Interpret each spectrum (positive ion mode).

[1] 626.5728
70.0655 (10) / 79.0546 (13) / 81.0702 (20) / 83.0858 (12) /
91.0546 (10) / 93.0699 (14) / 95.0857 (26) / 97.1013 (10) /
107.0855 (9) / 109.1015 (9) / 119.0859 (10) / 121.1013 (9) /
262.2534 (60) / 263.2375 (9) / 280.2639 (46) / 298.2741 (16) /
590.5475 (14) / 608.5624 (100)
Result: Composition C38H76NO5+; not identified further. Likely class: Sphingolipids. RT = 14.0 min.
Peak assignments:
  70.0655 = C4H8N+
  79.0546 = C6H7+
  81.0702 = C6H9+
  83.0858 = C6H11+
  91.0546 = C7H7+
  93.0699 = C7H9+
  95.0857 = C7H11+
  97.1013 = C7H13+
  107.0855 = C8H11+
  109.1015 = C8H13+
  119.0859 = C9H11+
  121.1013 = C9H13+
  262.2534 = C18H32N+
  263.2375 = C18H31O+
  280.2639 = C18H34NO+
  298.2741 = C18H36NO2+
  608.5624 = C38H74NO4+ loss of H2O

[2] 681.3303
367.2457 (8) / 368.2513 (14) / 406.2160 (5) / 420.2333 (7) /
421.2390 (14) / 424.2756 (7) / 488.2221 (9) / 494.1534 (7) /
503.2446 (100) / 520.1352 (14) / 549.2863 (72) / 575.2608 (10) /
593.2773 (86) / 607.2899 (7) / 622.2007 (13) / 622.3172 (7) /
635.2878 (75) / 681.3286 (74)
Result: Level 4: C37H41FN8O4 | [M+H]+. RT = 12.7 min.
Peak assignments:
  368.2513 = C23H31FN3+
  494.1534 = C29H21FN3O4+
  635.2878 = C35H36FN8O3+ loss of C2H6O
  681.3286 = C37H42FN8O4+ precursor

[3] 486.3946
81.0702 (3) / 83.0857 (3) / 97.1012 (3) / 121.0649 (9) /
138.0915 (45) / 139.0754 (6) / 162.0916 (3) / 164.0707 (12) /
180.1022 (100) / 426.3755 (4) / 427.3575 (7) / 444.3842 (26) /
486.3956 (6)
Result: Composition C31H52NO3+; not identified further. RT = 12.4 min.
Peak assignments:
  121.0649 = C8H9O+
  138.0915 = C8H12NO+
  139.0754 = C8H11O2+
  164.0707 = C9H10NO2+
  180.1022 = C10H14NO2+
  427.3575 = C29H47O2+ loss of C2H5NO
  444.3842 = C29H50NO2+ loss of C2H2O
  486.3956 = C31H52NO3+ precursor

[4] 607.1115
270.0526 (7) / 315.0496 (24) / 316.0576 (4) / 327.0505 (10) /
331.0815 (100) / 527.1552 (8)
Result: Formula only (level 4): C27H26O14S, [M+H]+. RT = 12.2 min.
Peak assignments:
  315.0496 = C16H11O7+
  327.0505 = C17H11O7+
  331.0815 = C17H15O7+
  527.1552 = C27H27O11+ loss of SO3

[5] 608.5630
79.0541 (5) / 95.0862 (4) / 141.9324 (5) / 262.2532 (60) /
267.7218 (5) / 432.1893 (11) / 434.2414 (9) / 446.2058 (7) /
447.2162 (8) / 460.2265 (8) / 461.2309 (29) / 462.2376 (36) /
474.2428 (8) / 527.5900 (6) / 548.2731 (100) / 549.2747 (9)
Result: Not annotated. RT = 14.9 min

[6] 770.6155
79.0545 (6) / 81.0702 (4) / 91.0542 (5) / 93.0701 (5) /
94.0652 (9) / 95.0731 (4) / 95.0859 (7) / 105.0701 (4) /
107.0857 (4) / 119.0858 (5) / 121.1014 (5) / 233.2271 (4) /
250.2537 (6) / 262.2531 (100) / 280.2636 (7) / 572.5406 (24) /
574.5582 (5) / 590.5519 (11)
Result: C44H84NO9+; most likely C44H83NO9 as [M+H]+. No structure assigned. Likely class: Sphingolipids. RT = 14.9 min.
Peak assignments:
  79.0545 = C6H7+
  81.0702 = C6H9+
  91.0542 = C7H7+
  93.0701 = C7H9+
  94.0652 = C6H8N+
  95.0859 = C7H11+
  105.0701 = C8H9+
  119.0858 = C9H11+
  121.1014 = C9H13+
  233.2271 = C17H29+
  250.2537 = C17H32N+
  262.2531 = C18H32N+
  280.2636 = C18H34NO+
  572.5406 = C38H70NO2+
  574.5582 = C38H72NO2+
  590.5519 = C38H72NO3+

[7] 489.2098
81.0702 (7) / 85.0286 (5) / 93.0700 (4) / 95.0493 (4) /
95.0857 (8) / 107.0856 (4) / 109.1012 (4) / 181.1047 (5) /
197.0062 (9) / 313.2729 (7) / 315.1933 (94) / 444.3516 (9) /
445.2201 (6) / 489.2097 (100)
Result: C24H34NaO9+; most likely C24H34O9 as [M+Na]+. No structure assigned. RT = 12.7 min.
Peak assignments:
  81.0702 = C6H9+
  85.0286 = C4H5O2+
  93.0700 = C7H9+
  95.0493 = C6H7O+
  95.0857 = C7H11+
  107.0856 = C8H11+
  109.1012 = C8H13+
  197.0062 = C6H6NaO6+
  315.1933 = C18H28NaO3+
  445.2201 = C23H34NaO7+ loss of CO2
  489.2097 = C24H34NaO9+ precursor

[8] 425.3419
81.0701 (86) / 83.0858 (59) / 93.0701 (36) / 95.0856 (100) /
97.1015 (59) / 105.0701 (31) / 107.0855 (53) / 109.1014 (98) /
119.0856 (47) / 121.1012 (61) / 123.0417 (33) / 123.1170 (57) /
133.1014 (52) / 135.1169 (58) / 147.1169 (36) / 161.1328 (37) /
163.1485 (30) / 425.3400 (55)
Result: Composition C29H45O2+; not identified further. RT = 12.0 min.
Peak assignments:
  81.0701 = C6H9+
  83.0858 = C6H11+
  93.0701 = C7H9+
  95.0856 = C7H11+
  97.1015 = C7H13+
  105.0701 = C8H9+
  107.0855 = C8H11+
  109.1014 = C8H13+
  119.0856 = C9H11+
  121.1012 = C9H13+
  123.1170 = C9H15+
  133.1014 = C10H13+
  135.1169 = C10H15+
  147.1169 = C11H15+
  161.1328 = C12H17+
  163.1485 = C12H19+
  425.3400 = C29H45O2+ precursor

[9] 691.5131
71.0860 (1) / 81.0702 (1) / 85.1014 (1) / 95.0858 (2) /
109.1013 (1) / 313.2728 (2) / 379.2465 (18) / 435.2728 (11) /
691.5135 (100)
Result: C39H72NaO8+; most likely C39H72O8 as [M+Na]+. No structure assigned. Likely class: Fatty Acyls. RT = 12.4 min.
Peak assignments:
  71.0860 = C5H11+
  81.0702 = C6H9+
  85.1014 = C6H13+
  95.0858 = C7H11+
  109.1013 = C8H13+
  313.2728 = C19H37O3+
  379.2465 = C20H36NaO5+
  435.2728 = C23H40NaO6+
  691.5135 = C39H72NaO8+ precursor
Chance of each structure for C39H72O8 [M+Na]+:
  CCCCCC(O)C=CC1C(O)CC(O)C1CCCCCCC(=O)OCC(O)COC(=O)CCCCCCCCCCCCC(C)C (0.07)
  CCCCCCCCCCCCCCCC(=O)OCC(O)COC(=O)CCCCCCC1C(O)CC(O)C1C=CC(O)CCCCC (0.04)
  none of these (0.89)

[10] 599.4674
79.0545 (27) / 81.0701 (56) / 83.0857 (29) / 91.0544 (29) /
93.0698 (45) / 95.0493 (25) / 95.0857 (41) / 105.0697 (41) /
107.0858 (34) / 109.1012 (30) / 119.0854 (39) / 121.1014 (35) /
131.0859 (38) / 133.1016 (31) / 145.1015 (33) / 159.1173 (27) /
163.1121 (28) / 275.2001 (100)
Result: Best formula C38H62O5 as [M+H]+; not identified further. RT = 14.2 min.
Peak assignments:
  79.0545 = C6H7+
  81.0701 = C6H9+
  83.0857 = C6H11+
  91.0544 = C7H7+
  93.0698 = C7H9+
  95.0493 = C6H7O+
  95.0857 = C7H11+
  105.0697 = C8H9+
  107.0858 = C8H11+
  109.1012 = C8H13+
  119.0854 = C9H11+
  121.1014 = C9H13+
  131.0859 = C10H11+
  133.1016 = C10H13+
  145.1015 = C11H13+
  159.1173 = C12H15+
  163.1121 = C11H15O+
  275.2001 = C18H27O2+

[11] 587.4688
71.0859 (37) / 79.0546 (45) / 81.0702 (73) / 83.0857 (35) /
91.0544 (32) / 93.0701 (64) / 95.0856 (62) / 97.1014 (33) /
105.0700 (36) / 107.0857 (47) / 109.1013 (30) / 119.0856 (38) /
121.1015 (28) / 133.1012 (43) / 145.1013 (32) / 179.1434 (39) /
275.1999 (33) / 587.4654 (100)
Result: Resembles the [M+H]+ spectrum of DG 36:6 (m/z 613.4827); the precursor differs by -C2H2. Likely C37H62O5, observed as [M+H]+. The formula is firmer than the structure. RT = 14.4 min.
Peak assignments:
  71.0859 = C5H11+
  79.0546 = C6H7+
  81.0702 = C6H9+
  83.0857 = C6H11+
  91.0544 = C7H7+
  93.0701 = C7H9+
  95.0856 = C7H11+
  97.1014 = C7H13+
  105.0700 = C8H9+
  107.0857 = C8H11+
  109.1013 = C8H13+
  119.0856 = C9H11+
  121.1015 = C9H13+
  133.1012 = C10H13+
  145.1013 = C11H13+
  179.1434 = C12H19O+
  587.4654 = C37H63O5+ precursor

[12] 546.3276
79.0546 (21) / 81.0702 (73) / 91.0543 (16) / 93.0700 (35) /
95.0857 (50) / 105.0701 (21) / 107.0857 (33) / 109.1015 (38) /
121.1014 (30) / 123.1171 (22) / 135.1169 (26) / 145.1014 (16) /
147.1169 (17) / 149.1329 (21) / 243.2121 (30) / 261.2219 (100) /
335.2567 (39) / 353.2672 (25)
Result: C27H48NO10+; most likely C27H44O10 as [M+NH4]+. No structure assigned. Likely class: Fatty Acyls. RT = 14.3 min.
Peak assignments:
  79.0546 = C6H7+
  81.0702 = C6H9+
  91.0543 = C7H7+
  93.0700 = C7H9+
  95.0857 = C7H11+
  105.0701 = C8H9+
  107.0857 = C8H11+
  109.1015 = C8H13+
  121.1014 = C9H13+
  123.1171 = C9H15+
  135.1169 = C10H15+
  145.1014 = C11H13+
  147.1169 = C11H15+
  149.1329 = C11H17+
  243.2121 = C18H27+
  261.2219 = C18H29O+

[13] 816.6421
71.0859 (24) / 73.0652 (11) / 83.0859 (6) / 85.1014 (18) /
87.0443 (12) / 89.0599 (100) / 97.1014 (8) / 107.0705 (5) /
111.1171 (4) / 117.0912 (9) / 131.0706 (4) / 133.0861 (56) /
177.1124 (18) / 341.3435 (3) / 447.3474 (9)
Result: C42H90NO13+; most likely C42H86O13 as [M+NH4]+. No structure assigned. Likely class: Organooxygen compounds. RT = 13.4 min.
Peak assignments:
  71.0859 = C5H11+
  73.0652 = C4H9O+
  83.0859 = C6H11+
  85.1014 = C6H13+
  87.0443 = C4H7O2+
  89.0599 = C4H9O2+
  97.1014 = C7H13+
  107.0705 = C4H11O3+
  117.0912 = C6H13O2+
  133.0861 = C6H13O3+
  177.1124 = C8H17O4+
  447.3474 = C28H47O4+
Chance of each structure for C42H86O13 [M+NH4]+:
  CCCCCCCCCCCCCCCCCCOCCOCCOCCOCCOCCOCCOCCOCCOCCOCCOCCOCCO (0.49)
  none of these (0.51)

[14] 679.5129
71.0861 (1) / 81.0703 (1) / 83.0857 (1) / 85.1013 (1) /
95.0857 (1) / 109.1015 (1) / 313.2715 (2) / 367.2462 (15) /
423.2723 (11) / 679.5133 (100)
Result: C38H72NaO8+; most likely C38H72O8 as [M+Na]+. No structure assigned. RT = 12.7 min.
Peak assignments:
  71.0861 = C5H11+
  81.0703 = C6H9+
  95.0857 = C7H11+
  109.1015 = C8H13+
  367.2462 = C19H36NaO5+
  423.2723 = C22H40NaO6+
  679.5133 = C38H72NaO8+ precursor

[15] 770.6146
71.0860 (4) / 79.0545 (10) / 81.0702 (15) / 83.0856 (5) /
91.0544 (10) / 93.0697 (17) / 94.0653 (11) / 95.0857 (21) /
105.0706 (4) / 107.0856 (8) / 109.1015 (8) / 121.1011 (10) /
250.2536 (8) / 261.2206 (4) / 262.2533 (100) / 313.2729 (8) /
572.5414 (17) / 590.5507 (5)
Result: C44H84NO9+; most likely C44H83NO9 as [M+H]+. No structure assigned. Likely class: Sphingolipids. RT = 15.3 min.
Peak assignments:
  79.0545 = C6H7+
  81.0702 = C6H9+
  83.0856 = C6H11+
  91.0544 = C7H7+
  93.0697 = C7H9+
  94.0653 = C6H8N+
  95.0857 = C7H11+
  105.0706 = C8H9+
  107.0856 = C8H11+
  109.1015 = C8H13+
  121.1011 = C9H13+
  250.2536 = C17H32N+
  261.2206 = C18H29O+
  262.2533 = C18H32N+
  313.2729 = C19H37O3+
  572.5414 = C38H70NO2+
  590.5507 = C38H72NO3+

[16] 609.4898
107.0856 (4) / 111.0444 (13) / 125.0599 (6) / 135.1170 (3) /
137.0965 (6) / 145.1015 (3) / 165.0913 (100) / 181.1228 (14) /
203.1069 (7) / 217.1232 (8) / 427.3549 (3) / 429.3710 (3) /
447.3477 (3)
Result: Composition C40H65O4+; not identified further. RT = 15.2 min.
Peak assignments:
  111.0444 = C6H7O2+
  125.0599 = C7H9O2+
  137.0965 = C9H13O+
  165.0913 = C10H13O2+
  181.1228 = C11H17O2+
  203.1069 = C13H15O2+
  217.1232 = C14H17O2+

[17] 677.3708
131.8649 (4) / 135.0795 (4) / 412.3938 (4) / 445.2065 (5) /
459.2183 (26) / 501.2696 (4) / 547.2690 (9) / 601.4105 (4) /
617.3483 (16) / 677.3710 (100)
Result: No annotation. RT = 14.5 min

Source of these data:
MS platform: Q Exactive
Study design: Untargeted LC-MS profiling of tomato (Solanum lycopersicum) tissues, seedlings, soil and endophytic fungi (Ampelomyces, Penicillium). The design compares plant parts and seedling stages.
Run type: blank
Method: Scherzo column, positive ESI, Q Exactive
Dataset: Tomato Endophyte Positive Mode
Tags: Tomato, Endophyte
